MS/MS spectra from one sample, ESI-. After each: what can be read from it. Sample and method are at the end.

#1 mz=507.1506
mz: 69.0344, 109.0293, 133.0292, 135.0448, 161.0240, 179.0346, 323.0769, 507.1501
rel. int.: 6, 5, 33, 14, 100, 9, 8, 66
C24H27O12-; most likely C24H28O12 as [M-H]-. No structure assigned. Likely class: Cinnamic acids and derivatives. (p = 0.97).
Candidates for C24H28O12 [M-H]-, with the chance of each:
  COC(COC1OC(CO)C(OC(=O)C=Cc2ccc(O)c(O)c2)C(O)C1O)c1ccc(O)c(O)c1 (in silico) 0.11
  COC(COC1OC(CO)C(O)C(OC(=O)C=Cc2ccc(O)c(O)c2)C1O)c1ccc(O)c(O)c1 0.03
  not listed 0.86

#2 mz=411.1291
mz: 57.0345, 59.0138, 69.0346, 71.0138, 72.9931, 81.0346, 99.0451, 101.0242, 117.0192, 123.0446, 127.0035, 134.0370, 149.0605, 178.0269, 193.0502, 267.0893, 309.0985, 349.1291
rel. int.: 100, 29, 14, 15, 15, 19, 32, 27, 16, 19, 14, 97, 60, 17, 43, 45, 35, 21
C19H23O10-; most likely C19H24O10 as [M-H]-. No structure assigned. Likely class: Cinnamic acids and derivatives. (p = 0.97).

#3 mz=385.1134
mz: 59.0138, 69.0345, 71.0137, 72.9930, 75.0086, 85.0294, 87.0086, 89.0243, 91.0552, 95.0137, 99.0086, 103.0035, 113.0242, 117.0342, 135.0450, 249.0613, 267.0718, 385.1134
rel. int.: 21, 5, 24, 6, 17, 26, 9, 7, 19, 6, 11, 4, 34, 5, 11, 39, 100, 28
C17H21O10-; most likely C17H22O10 as [M-H]-. No structure assigned. Likely class: Organooxygen compounds. (p = 1.00).
Candidates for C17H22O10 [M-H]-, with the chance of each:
  O=C(Cc1ccccc1)OCC(O)COC1OC(C(=O)O)C(O)C(O)C1O (in silico) 0.12
  O=C(Cc1ccccc1)OCC(CO)OC1OC(C(=O)O)C(O)C(O)C1O (in silico) 0.03
  not listed 0.85

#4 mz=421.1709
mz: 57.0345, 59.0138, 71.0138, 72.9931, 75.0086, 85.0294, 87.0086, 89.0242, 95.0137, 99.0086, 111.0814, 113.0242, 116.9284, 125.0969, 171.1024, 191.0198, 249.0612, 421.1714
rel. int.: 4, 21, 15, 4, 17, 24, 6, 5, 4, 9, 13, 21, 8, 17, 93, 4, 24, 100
Ion formula probably C18H29O11-. (p = 0.90).

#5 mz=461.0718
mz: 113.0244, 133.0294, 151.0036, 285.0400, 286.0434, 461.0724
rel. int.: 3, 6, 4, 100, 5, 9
C21H18O12, seen as [M-H]-. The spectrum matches Luteolin 7-glucuronide, O=C(O)C1OC(Oc2cc(O)c3c(=O)cc(-c4ccc(O)c(O)c4)oc3c2)C(O)C(O)C1O (MSI level 2). The isomer Luteolin 3'-o-glucuronide (O=C(O)C1OC(Oc2cc(-c3cc(=O)c4c(O)cc(O)cc4o3)ccc2O)C(O)C(O)C1O) fits about as well. Belongs to Phenylpropanoids and polyketides > Flavonoids.

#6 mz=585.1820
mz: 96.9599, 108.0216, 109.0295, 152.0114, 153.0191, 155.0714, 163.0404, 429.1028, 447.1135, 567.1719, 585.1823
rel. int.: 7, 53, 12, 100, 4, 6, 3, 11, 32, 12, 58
Ion formula probably C26H33O15-. (p = 0.82).

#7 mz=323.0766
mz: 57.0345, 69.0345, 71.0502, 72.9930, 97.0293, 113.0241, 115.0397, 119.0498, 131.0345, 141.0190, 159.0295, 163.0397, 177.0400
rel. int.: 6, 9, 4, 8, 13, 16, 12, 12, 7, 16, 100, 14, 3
Composition C15H15O8-; not identified further. Likely class: Cinnamic acids and derivatives. Possibly formed in the source. (p = 1.00).

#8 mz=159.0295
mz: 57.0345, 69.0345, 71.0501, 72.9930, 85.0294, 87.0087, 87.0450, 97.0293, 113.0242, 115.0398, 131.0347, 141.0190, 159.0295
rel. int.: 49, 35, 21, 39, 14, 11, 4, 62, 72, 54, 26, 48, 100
Composition C6H7O5-; not identified further. (p = 1.00) Possibly an in-source product of scan 7.

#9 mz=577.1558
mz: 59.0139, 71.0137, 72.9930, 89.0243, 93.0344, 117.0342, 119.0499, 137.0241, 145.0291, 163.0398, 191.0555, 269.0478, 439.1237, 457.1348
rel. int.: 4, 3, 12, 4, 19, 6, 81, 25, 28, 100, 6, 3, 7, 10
C27H29O14-; most likely C27H30O14 as [M-H]-. No structure assigned. (p = 0.99).

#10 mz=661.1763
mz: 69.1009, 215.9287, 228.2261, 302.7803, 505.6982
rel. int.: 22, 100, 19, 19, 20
No confident match or formula.

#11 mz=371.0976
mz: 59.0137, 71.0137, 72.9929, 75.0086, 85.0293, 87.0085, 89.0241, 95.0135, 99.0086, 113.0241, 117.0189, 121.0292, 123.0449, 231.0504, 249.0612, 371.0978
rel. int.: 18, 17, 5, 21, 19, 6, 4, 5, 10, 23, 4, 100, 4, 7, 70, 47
[M-H]- of 6-(3-benzoyloxy-2-hydroxypropoxy)-3,4,5-trihydroxyoxane-2-carboxylic acid (C16H20O10); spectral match. O=C(OCC(O)COC1OC(C(=O)O)C(O)C(O)C1O)c1ccccc1 No standard was run, so an isomer is possible. Compound class: Organic oxygen compounds / Organooxygen compounds.

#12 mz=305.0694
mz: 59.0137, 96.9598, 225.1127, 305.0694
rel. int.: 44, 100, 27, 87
C12H17O7S-; most likely C12H18O7S as [M-H]-. No structure assigned. (p = 1.00).
Candidates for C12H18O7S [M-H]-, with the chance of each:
  Sulfo jasmonate, O=C(O)CC1CCC(=O)C1CC=CCCOS(=O)(=O)O 0.30
  CC(C=CCC1C(=O)CCC1CC(=O)O)OS(=O)(=O)O 0.07
  not listed 0.63

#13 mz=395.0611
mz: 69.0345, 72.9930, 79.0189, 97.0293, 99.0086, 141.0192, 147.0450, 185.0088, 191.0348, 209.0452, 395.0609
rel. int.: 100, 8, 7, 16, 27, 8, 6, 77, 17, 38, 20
Ion formula probably C17H15O11-. (p = 0.51).

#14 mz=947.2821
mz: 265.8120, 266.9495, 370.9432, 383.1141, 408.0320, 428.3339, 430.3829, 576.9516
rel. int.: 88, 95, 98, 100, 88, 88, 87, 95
Not annotated.

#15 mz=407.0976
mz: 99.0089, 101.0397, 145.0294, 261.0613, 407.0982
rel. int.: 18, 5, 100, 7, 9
Ion formula probably C19H19O10-. (p = 0.84).

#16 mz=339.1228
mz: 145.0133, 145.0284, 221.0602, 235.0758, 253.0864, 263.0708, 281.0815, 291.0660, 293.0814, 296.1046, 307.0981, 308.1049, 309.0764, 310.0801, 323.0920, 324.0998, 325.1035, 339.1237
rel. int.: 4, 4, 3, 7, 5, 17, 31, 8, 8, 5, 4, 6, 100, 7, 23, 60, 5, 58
Composition C20H19O5-; not identified further. (p = 1.00).

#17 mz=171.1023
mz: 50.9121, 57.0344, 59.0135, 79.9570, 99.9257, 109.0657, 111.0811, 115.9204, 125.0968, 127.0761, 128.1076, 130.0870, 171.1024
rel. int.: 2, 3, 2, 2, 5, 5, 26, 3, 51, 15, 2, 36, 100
Composition C9H15O3-; not identified further. (p = 1.00).

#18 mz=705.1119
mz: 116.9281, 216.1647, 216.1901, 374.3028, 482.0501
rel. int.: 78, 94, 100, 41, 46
No annotation.

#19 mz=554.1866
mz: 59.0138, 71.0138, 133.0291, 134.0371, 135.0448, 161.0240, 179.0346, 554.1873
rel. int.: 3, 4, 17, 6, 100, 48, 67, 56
C25H32NO13-; most likely C25H33NO13 as [M-H]-. No structure assigned. (p = 0.75).

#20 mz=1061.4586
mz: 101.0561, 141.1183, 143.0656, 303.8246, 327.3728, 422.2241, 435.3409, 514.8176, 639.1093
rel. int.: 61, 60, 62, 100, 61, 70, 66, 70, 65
Unassigned.
